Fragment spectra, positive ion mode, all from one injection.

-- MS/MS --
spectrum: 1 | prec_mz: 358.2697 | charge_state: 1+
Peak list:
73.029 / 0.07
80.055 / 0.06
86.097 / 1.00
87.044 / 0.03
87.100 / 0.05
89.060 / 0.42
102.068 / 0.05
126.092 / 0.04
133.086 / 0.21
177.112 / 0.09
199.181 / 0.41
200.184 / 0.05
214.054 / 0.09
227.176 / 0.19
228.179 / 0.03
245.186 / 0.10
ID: Ion C18H36N3O4+, likely [M+H]+ of C18H35N3O4; structure open. Estimated probability 0.96. Retention time: 158 s.
Peak assignments: 245.186 = C12H25N2O3+ (loss of C6H11NO); 227.176 = C12H23N2O2+ (loss of C6H13NO2); 199.181 = C11H23N2O+ (loss of C7H13NO3); 126.092 = C7H12NO+; 86.097 = C5H12N+; 73.029 = C3H5O2+

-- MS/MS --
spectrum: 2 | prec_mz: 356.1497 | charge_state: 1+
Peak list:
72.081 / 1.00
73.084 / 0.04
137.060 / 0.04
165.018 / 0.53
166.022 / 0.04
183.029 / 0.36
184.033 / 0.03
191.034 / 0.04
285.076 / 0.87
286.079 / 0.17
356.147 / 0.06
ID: Ion C20H22NO5+, likely [M+H]+ of C20H21NO5; structure open. Estimated probability 0.94. Retention time: 166 s.
Peak assignments: 356.147 = C20H22NO5+ precursor; 285.076 = C16H13O5+ (loss of C4H9N); 183.029 = C8H7O5+ (loss of C12H15N); 165.018 = C8H5O4+ (loss of C12H17NO); 137.060 = C8H9O2+; 72.081 = C4H10N+

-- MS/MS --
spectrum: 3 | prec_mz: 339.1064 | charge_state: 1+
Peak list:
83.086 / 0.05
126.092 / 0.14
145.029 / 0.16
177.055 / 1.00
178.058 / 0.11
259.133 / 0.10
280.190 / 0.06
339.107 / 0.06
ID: Ion formula C16H19O8+; adduct and structure open. Likely class: Cinnamic acids and derivatives. Estimated probability 0.99. Retention time: 179 s.
Peak assignments: 339.107 = C16H19O8+ precursor; 177.055 = C10H9O3+ (loss of C6H10O5); 145.029 = C9H5O2+ (loss of C7H14O6); 83.086 = C6H11+

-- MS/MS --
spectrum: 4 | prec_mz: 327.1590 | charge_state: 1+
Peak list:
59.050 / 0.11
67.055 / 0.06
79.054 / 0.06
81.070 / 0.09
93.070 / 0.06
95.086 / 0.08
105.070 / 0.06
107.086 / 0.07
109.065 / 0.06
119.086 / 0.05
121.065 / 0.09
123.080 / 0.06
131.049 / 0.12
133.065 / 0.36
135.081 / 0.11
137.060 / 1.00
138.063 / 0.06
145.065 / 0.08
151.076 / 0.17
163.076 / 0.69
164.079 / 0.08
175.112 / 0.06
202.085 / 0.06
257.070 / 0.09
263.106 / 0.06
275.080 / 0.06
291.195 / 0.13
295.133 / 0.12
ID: Ion formula C20H23O4+; adduct and structure open. Estimated probability 1.00. Retention time: 174 s.
Peak assignments: 295.133 = C19H19O3+ (loss of CH4O); 263.106 = C18H15O2+ (loss of C2H8O2); 175.112 = C12H15O+ (loss of C8H8O3); 163.076 = C10H11O2+ (loss of C10H12O2); 151.076 = C9H11O2+ (loss of C11H12O2); 145.065 = C10H9O+ (loss of C10H14O3); 137.060 = C8H9O2+ (loss of C12H14O2); 135.081 = C9H11O+ (loss of C11H12O3); 133.065 = C9H9O+ (loss of C11H14O3); 131.049 = C9H7O+ (loss of C11H16O3); 123.080 = C8H11O+; 121.065 = C8H9O+; 119.086 = C9H11+; 109.065 = C7H9O+; 107.086 = C8H11+; 105.070 = C8H9+; 95.086 = C7H11+; 93.070 = C7H9+; 81.070 = C6H9+; 79.054 = C6H7+; 67.055 = C5H7+; 59.050 = C3H7O+

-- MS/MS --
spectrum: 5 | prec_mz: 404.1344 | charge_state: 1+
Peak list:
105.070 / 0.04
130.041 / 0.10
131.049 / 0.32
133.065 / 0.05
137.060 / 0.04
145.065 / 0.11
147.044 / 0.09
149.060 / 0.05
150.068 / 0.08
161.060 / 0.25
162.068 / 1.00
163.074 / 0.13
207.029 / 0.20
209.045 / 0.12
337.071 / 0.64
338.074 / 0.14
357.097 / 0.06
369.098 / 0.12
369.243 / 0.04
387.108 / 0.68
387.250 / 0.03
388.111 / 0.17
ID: [M+NH4]+ of C20H18O8: Cleomiscosin A, COc1cc(C2Oc3c(OC)cc4ccc(=O)oc4c3OC2CO)ccc1O, or an isomer much like it. Likely class: Coumarinolignans. Estimated probability 0.92. Retention time: 201 s.
Ranked candidates for C20H18O8 [M+NH4]+: 0.37 Cleomiscosin A, COc1cc(C2Oc3c(OC)cc4ccc(=O)oc4c3OC2CO)ccc1O; 0.19 Cleomiscosin B, COc1cc(C2Oc3c(c(OC)cc4ccc(=O)oc34)OC2CO)ccc1O; 0.05 COc1ccc(C2Oc3c(OC)cc4ccc(=O)oc4c3OC2CO)cc1O; 0.39 something else
Peak assignments: 387.108 = C20H19O8+ (loss of NH3); 369.098 = C20H17O7+ (loss of H2O + NH3); 357.097 = C19H17O7+ (loss of CH5NO); 337.071 = C19H13O6+ (loss of CH9NO2); 209.045 = C10H9O5+ (loss of C10H13NO3); 207.029 = C10H7O5+ (loss of C10H15NO3); 162.068 = C10H10O2+•; 161.060 = C10H9O2+; 149.060 = C9H9O2+; 147.044 = C9H7O2+; 145.065 = C10H9O+; 133.065 = C9H9O+; 131.049 = C9H7O+; 130.041 = C9H6O+•

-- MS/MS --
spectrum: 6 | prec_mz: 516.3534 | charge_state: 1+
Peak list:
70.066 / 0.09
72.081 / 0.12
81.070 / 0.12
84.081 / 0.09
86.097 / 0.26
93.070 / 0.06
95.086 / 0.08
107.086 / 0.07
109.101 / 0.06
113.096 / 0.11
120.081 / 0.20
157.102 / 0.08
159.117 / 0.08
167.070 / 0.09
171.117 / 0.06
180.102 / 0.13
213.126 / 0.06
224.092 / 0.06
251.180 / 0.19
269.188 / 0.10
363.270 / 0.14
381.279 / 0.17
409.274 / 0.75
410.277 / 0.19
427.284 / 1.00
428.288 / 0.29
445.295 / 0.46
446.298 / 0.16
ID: Ion formula C27H50NO8+; adduct and structure open. Likely class: Steroids and steroid derivatives. Estimated probability 0.91. Retention time: 177 s.
Peak assignments: 445.295 = C27H41O5+ (loss of H9NO3); 427.284 = C27H39O4+ (loss of H11NO4); 381.279 = C26H37O2+ (loss of CH13NO6); 251.180 = C19H23+; 224.092 = C11H14NO4+; 180.102 = C10H14NO2+; 171.117 = C13H15+; 167.070 = C9H11O3+; 159.117 = C12H15+; 157.102 = C12H13+; 113.096 = C7H13O+; 109.101 = C8H13+; 107.086 = C8H11+; 95.086 = C7H11+; 93.070 = C7H9+; 81.070 = C6H9+

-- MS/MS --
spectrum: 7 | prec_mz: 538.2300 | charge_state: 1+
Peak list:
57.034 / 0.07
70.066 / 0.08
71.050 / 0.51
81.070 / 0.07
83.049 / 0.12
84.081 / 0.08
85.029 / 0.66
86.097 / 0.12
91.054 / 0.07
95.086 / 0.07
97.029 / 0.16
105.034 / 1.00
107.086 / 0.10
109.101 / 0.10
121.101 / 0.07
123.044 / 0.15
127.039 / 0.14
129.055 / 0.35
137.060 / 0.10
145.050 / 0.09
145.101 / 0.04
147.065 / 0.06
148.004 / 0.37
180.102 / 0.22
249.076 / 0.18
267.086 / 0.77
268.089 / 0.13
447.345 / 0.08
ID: Ion formula C26H36NO11+; adduct and structure open. Estimated probability 1.00. Retention time: 191 s.
Peak assignments: 267.086 = C13H15O6+; 249.076 = C13H13O5+; 180.102 = C10H14NO2+; 147.065 = C6H11O4+; 145.101 = C11H13+; 145.050 = C6H9O4+; 137.060 = C8H9O2+; 129.055 = C6H9O3+; 127.039 = C6H7O3+; 123.044 = C7H7O2+; 121.101 = C9H13+; 109.101 = C8H13+; 107.086 = C8H11+; 105.034 = C7H5O+; 97.029 = C5H5O2+; 95.086 = C7H11+; 91.054 = C7H7+; 85.029 = C4H5O2+; 83.049 = C5H7O+; 81.070 = C6H9+; 71.050 = C4H7O+; 57.034 = C3H5O+

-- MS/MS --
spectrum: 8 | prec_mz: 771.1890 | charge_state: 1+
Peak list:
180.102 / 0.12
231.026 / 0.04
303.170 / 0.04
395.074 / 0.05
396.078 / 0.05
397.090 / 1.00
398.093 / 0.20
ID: Ion formula C38H36NaO16+; adduct and structure open. Estimated probability 0.97. Retention time: 165 s.
Peak assignments: 395.074 = C19H16NaO8+

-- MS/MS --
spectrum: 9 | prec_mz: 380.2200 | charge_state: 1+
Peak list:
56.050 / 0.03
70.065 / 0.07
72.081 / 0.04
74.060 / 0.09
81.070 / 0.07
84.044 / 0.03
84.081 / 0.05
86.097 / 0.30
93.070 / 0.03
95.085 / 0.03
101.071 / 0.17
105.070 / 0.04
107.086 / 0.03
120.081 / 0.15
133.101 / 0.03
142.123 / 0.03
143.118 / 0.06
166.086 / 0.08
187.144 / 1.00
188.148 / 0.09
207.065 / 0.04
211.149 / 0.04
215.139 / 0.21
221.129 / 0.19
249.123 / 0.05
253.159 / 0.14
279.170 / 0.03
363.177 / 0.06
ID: Ion C19H30N3O5+, likely [M+H]+ of C19H29N3O5; structure open. Likely class: Polypeptides. Estimated probability 0.95. Retention time: 150 s.
Ranked candidates for C19H29N3O5 [M+H]+: 0.44 Thr-Ile-Phe, CCC(C)C(NC(=O)C(N)C(C)O)C(=O)NC(Cc1ccccc1)C(=O)O; 0.07 Thr-Leu-Phe, CC(C)CC(NC(=O)C(N)C(C)O)C(=O)NC(Cc1ccccc1)C(=O)O; 0.49 something else
Peak assignments: 253.159 = C18H21O+ (loss of CH9N3O4); 249.123 = C13H17N2O3+ (loss of C6H13NO2); 221.129 = C12H17N2O2+ (loss of C7H13NO3); 215.139 = C10H19N2O3+ (loss of C9H11NO2); 211.149 = C16H19+ (loss of C3H11N3O5); 187.144 = C9H19N2O2+ (loss of C10H11NO3); 166.086 = C9H12NO2+; 143.118 = C7H15N2O+; 120.081 = C8H10N+; 101.071 = C4H9N2O+; 86.097 = C5H12N+; 84.081 = C5H10N+; 81.070 = C6H9+; 74.060 = C3H8NO+; 72.081 = C4H10N+; 70.065 = C4H8N+

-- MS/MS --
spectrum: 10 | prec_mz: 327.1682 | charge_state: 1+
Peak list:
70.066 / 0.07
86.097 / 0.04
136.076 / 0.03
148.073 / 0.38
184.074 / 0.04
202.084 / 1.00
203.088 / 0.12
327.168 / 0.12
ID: Ion formula C17H24N2NaO3+; adduct and structure open. Another ion of the same compound would help confirm this. Estimated probability 0.93. Retention time: 167 s.
Peak assignments: 327.168 = C17H24N2NaO3+ precursor; 202.084 = C10H13NNaO2+ (loss of C7H11NO); 184.074 = C10H11NNaO+ (loss of C7H13NO2); 148.073 = C7H11NNaO+ (loss of C10H13NO2); 70.066 = C4H8N+

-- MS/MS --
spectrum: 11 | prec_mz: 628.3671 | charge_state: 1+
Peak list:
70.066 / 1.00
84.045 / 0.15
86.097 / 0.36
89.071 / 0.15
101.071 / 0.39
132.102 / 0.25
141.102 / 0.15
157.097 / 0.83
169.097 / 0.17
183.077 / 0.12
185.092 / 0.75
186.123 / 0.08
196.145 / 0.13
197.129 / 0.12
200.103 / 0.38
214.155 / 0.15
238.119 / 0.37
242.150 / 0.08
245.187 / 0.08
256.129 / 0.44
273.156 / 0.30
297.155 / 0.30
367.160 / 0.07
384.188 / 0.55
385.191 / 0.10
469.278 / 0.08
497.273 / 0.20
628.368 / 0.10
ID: Ion C28H50N7O9+, likely [M+H]+ of C28H49N7O9; structure open. Likely class: Polypeptides. Estimated probability 0.96. Retention time: 144 s.
Peak assignments: 628.368 = C28H50N7O9+ precursor; 384.188 = C16H26N5O6+; 273.156 = C11H21N4O4+; 245.187 = C12H25N2O3+; 242.150 = C11H20N3O3+; 238.119 = C11H16N3O3+; 214.155 = C10H20N3O2+; 200.103 = C8H14N3O3+; 197.129 = C10H17N2O2+; 196.145 = C10H18N3O+; 186.123 = C8H16N3O2+; 185.092 = C8H13N2O3+; 183.077 = C8H11N2O3+; 169.097 = C8H13N2O2+; 157.097 = C7H13N2O2+; 141.102 = C7H13N2O+; 132.102 = C6H14NO2+; 101.071 = C4H9N2O+; 89.071 = C3H9N2O+; 86.097 = C5H12N+; 84.045 = C4H6NO+; 70.066 = C4H8N+

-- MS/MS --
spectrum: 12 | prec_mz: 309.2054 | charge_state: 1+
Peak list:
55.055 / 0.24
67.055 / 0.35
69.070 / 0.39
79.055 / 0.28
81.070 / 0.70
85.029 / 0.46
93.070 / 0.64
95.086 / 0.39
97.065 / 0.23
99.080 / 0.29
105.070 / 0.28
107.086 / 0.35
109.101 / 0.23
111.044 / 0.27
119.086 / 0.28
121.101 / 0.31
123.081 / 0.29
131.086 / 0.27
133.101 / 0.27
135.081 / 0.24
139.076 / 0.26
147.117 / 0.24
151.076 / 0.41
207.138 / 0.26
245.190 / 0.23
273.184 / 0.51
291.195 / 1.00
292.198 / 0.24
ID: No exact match. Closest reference: FA 18:2;O3 ([M+H-2H2O]+ 293.2111), shifted by +15.9949 (+O). That gives C18H29O4+. The scaffold is a hypothesis. Retention time: 183 s.
Peak assignments: 291.195 = C18H27O3+ (loss of H2O); 273.184 = C18H25O2+ (loss of 2 H2O); 245.190 = C17H25O+ (loss of CH2O2 + H2O); 151.076 = C9H11O2+ (loss of C9H18O2); 147.117 = C11H15+ (loss of C7H14O4); 139.076 = C8H11O2+ (loss of C10H18O2); 135.081 = C9H11O+ (loss of C9H18O3); 133.101 = C10H13+ (loss of C8H16O4); 131.086 = C10H11+ (loss of C8H18O4); 123.081 = C8H11O+ (loss of C10H18O3); 121.101 = C9H13+ (loss of C9H16O4); 119.086 = C9H11+ (loss of C9H18O4); 111.044 = C6H7O2+ (loss of C12H22O2); 109.101 = C8H13+; 107.086 = C8H11+; 105.070 = C8H9+; 99.080 = C6H11O+; 97.065 = C6H9O+; 95.086 = C7H11+; 93.070 = C7H9+; 81.070 = C6H9+; 79.055 = C6H7+; 69.070 = C5H9+; 67.055 = C5H7+; 55.055 = C4H7+

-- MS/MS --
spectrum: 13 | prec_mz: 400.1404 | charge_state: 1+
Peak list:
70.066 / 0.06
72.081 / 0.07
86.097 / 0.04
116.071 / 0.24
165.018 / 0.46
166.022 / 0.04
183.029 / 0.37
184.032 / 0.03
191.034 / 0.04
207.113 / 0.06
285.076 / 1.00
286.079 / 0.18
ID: Ion C21H22NO7+, likely [M+H]+ of C21H21NO7; structure open. Likely class: Flavonoids. Estimated probability 0.92. Retention time: 160 s.
Ranked candidates for C21H21NO7 [M+H]+: 0.15 O=C1CC(c2ccc(O)cc2)Oc2cc(O)c(CN3CCCC3C(=O)O)c(O)c21 (in silico); 0.85 something else
Peak assignments: 285.076 = C16H13O5+ (loss of C5H9NO2); 191.034 = C10H7O4+; 183.029 = C8H7O5+; 165.018 = C8H5O4+; 116.071 = C5H10NO2+; 72.081 = C4H10N+; 70.066 = C4H8N+

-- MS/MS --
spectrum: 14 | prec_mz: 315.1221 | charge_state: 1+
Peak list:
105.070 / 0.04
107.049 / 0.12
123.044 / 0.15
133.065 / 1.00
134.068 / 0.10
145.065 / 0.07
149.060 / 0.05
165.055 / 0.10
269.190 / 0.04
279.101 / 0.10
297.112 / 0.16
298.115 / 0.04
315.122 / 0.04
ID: Ion formula C18H19O5+; adduct and structure open. Likely class: Furanoid lignans. Estimated probability 1.00. Retention time: 184 s.
Peak assignments: 315.122 = C18H19O5+ precursor; 297.112 = C18H17O4+ (loss of H2O); 279.101 = C18H15O3+ (loss of 2 H2O); 165.055 = C9H9O3+ (loss of C9H10O2); 149.060 = C9H9O2+ (loss of C9H10O3); 145.065 = C10H9O+ (loss of C8H10O4); 133.065 = C9H9O+ (loss of C9H10O4); 123.044 = C7H7O2+ (loss of C11H12O3); 107.049 = C7H7O+

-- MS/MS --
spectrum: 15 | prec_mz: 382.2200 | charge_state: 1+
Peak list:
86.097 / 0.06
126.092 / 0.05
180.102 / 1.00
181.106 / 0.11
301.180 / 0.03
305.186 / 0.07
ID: Unassigned. Retention time: 172 s.

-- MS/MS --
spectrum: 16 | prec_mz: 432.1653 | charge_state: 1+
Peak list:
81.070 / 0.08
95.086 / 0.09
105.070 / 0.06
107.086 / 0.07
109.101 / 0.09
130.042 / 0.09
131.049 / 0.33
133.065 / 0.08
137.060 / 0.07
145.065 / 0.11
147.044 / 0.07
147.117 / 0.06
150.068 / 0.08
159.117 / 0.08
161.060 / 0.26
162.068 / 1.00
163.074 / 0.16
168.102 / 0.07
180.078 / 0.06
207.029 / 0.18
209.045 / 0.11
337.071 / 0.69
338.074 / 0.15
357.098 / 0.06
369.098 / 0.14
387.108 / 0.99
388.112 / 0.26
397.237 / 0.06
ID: Ion C22H26NO8+, likely [M+NH4]+ of C22H22O8; structure open. Likely class: Coumarinolignans. Estimated probability 0.97. Retention time: 200 s.
Ranked candidates for C22H22O8 [M+NH4]+: 0.12 CCOc1ccc(C2Oc3c(c(OC)cc4ccc(=O)oc34)OC2CO)cc1OC; 0.88 something else
Peak assignments: 387.108 = C20H19O8+ (loss of C2H7N); 369.098 = C20H17O7+ (loss of C2H9NO); 357.098 = C19H17O7+ (loss of C3H9NO); 337.071 = C19H13O6+ (loss of C3H13NO2); 209.045 = C10H9O5+; 207.029 = C10H7O5+; 168.102 = C9H14NO2+; 162.068 = C10H10O2+•; 161.060 = C10H9O2+; 159.117 = C12H15+; 147.117 = C11H15+; 147.044 = C9H7O2+; 145.065 = C10H9O+; 137.060 = C8H9O2+; 133.065 = C9H9O+; 131.049 = C9H7O+; 109.101 = C8H13+; 107.086 = C8H11+; 105.070 = C8H9+; 95.086 = C7H11+; 81.070 = C6H9+

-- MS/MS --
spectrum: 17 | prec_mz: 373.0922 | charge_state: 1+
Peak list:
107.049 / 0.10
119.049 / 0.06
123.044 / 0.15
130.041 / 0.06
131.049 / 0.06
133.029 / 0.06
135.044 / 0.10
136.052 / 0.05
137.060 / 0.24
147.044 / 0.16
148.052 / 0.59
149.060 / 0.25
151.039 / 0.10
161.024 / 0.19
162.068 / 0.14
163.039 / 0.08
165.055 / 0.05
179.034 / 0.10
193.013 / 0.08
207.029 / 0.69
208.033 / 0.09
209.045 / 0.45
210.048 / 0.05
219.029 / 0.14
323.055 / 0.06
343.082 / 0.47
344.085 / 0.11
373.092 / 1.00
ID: Ion formula C19H17O8+; adduct and structure open. Likely class: Coumarinolignans. Estimated probability 1.00. Retention time: 170 s.
Peak assignments: 373.092 = C19H17O8+ precursor; 343.082 = C18H15O7+ (loss of CH2O); 323.055 = C18H11O6+ (loss of CH6O2); 219.029 = C11H7O5+ (loss of C8H10O3); 209.045 = C10H9O5+ (loss of C9H8O3); 207.029 = C10H7O5+ (loss of C9H10O3); 193.013 = C9H5O5+ (loss of C10H12O3); 179.034 = C9H7O4+ (loss of C10H10O4); 165.055 = C9H9O3+; 163.039 = C9H7O3+; 162.068 = C10H10O2+•; 161.024 = C9H5O3+; 151.039 = C8H7O3+; 149.060 = C9H9O2+; 148.052 = C9H8O2+•; 147.044 = C9H7O2+; 137.060 = C8H9O2+; 135.044 = C8H7O2+; 133.029 = C8H5O2+; 131.049 = C9H7O+; 123.044 = C7H7O2+; 119.049 = C8H7O+; 107.049 = C7H7O+

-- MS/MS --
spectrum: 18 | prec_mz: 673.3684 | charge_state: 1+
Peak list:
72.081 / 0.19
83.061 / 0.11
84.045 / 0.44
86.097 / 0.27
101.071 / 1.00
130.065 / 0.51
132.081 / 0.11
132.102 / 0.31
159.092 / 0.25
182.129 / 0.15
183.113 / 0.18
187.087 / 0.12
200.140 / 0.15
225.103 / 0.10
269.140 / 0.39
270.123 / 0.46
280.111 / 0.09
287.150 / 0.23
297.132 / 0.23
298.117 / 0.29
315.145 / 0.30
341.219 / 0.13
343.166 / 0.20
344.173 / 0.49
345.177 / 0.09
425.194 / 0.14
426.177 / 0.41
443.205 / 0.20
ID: Ion C32H49N8O8+, likely [M+H]+ of C32H48N8O8; structure open. Likely class: Polypeptides. Estimated probability 0.96. Retention time: 169 s.
Peak assignments: 426.177 = C21H24N5O5+; 280.111 = C21H14N+; 225.103 = C14H13N2O+; 200.140 = C9H18N3O2+; 187.087 = C11H11N2O+; 183.113 = C9H15N2O2+; 182.129 = C9H16N3O+; 159.092 = C10H11N2+; 132.102 = C6H14NO2+; 132.081 = C9H10N+; 130.065 = C9H8N+; 101.071 = C4H9N2O+; 86.097 = C5H12N+; 84.045 = C4H6NO+; 83.061 = C4H7N2+; 72.081 = C4H10N+

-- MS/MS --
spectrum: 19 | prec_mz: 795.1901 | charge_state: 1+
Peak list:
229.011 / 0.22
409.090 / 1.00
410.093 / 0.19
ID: Ion formula C40H36NaO16+; adduct and structure open. Likely class: Coumarinolignans. Estimated probability 0.96. Retention time: 200 s.
Peak assignments: 229.011 = C10H6NaO5+

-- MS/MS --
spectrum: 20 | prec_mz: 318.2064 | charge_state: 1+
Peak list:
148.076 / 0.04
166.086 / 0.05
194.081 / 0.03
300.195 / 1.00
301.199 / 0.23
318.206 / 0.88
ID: Ion formula C19H28NO3+; adduct and structure open. Estimated probability 1.00. Retention time: 164 s.
Peak assignments: 318.206 = C19H28NO3+ precursor; 300.195 = C19H26NO2+ (loss of H2O); 166.086 = C9H12NO2+ (loss of C10H16O); 148.076 = C9H10NO+ (loss of C10H18O2)

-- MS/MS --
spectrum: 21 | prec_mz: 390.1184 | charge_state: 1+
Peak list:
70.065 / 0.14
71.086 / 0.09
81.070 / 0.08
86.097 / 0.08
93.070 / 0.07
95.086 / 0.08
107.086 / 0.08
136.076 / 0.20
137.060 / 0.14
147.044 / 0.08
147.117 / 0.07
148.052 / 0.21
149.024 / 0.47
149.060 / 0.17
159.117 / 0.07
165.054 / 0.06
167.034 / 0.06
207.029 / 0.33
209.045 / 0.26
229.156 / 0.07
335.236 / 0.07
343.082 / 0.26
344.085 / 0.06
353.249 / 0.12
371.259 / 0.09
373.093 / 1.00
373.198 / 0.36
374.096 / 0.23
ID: Ion C19H20NO8+, likely [M+NH4]+ of C19H16O8; structure open. Likely class: Coumarinolignans. Estimated probability 0.98. Retention time: 176 s.
Ranked candidates for C19H16O8 [M+NH4]+: 0.15 COc1c2c(cc3ccc(=O)oc13)OC(c1ccc(O)c(O)c1)C(CO)O2; 0.06 COc1cc2ccc(=O)oc2c2c1OC(c1ccc(O)c(O)c1)C(CO)O2 (in silico); 0.06 COc1cc2ccc(=O)oc2c2c1OC(CO)C(c1ccc(O)c(O)c1)O2 (in silico); 0.73 something else
Peak assignments: 373.093 = C19H17O8+ (loss of NH3); 343.082 = C18H15O7+ (loss of CH5NO); 209.045 = C10H9O5+ (loss of C9H11NO3); 207.029 = C10H7O5+ (loss of C9H13NO3); 167.034 = C8H7O4+; 165.054 = C9H9O3+; 159.117 = C12H15+; 149.060 = C9H9O2+; 149.024 = C8H5O3+; 148.052 = C9H8O2+•; 147.117 = C11H15+; 147.044 = C9H7O2+; 137.060 = C8H9O2+; 107.086 = C8H11+; 95.086 = C7H11+; 93.070 = C7H9+; 81.070 = C6H9+; 71.086 = C5H11+

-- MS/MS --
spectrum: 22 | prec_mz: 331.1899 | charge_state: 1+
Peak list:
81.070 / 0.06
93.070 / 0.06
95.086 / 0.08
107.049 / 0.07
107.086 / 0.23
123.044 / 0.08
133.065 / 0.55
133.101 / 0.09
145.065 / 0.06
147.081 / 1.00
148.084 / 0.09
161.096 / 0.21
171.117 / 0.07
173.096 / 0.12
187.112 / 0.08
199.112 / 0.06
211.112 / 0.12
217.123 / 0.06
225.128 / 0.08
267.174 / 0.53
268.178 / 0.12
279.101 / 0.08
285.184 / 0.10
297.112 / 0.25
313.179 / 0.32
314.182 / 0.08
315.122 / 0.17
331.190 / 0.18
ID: Ion formula C18H28NaO4+; adduct and structure open. Another ion of the same compound would help confirm this. Estimated probability 0.91. Retention time: 184 s.
Peak assignments: 331.190 = C18H28NaO4+ precursor; 313.179 = C18H26NaO3+ (loss of H2O); 285.184 = C17H26NaO2+ (loss of CH2O2); 225.128 = C16H17O+ (loss of C2H11NaO3); 217.123 = C14H17O2+ (loss of C4H11NaO2); 211.112 = C15H15O+ (loss of C3H13NaO3); 187.112 = C13H15O+ (loss of C5H13NaO3); 173.096 = C12H13O+ (loss of C6H15NaO3); 171.117 = C13H15+ (loss of C5H13NaO4); 161.096 = C11H13O+ (loss of C7H15NaO3); 147.081 = C10H11O+ (loss of C8H17NaO3); 145.065 = C10H9O+ (loss of C8H19NaO3); 133.101 = C10H13+ (loss of C8H15NaO4); 133.065 = C9H9O+ (loss of C9H19NaO3); 123.044 = C7H7O2+; 107.086 = C8H11+; 107.049 = C7H7O+; 95.086 = C7H11+; 93.070 = C7H9+; 81.070 = C6H9+

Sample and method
Source: Rattus norvegicus
Instrument: Q Exactive
Study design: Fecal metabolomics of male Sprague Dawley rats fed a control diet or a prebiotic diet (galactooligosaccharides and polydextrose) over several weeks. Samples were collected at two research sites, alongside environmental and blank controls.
Material: feces
Project: ONR RatStudy
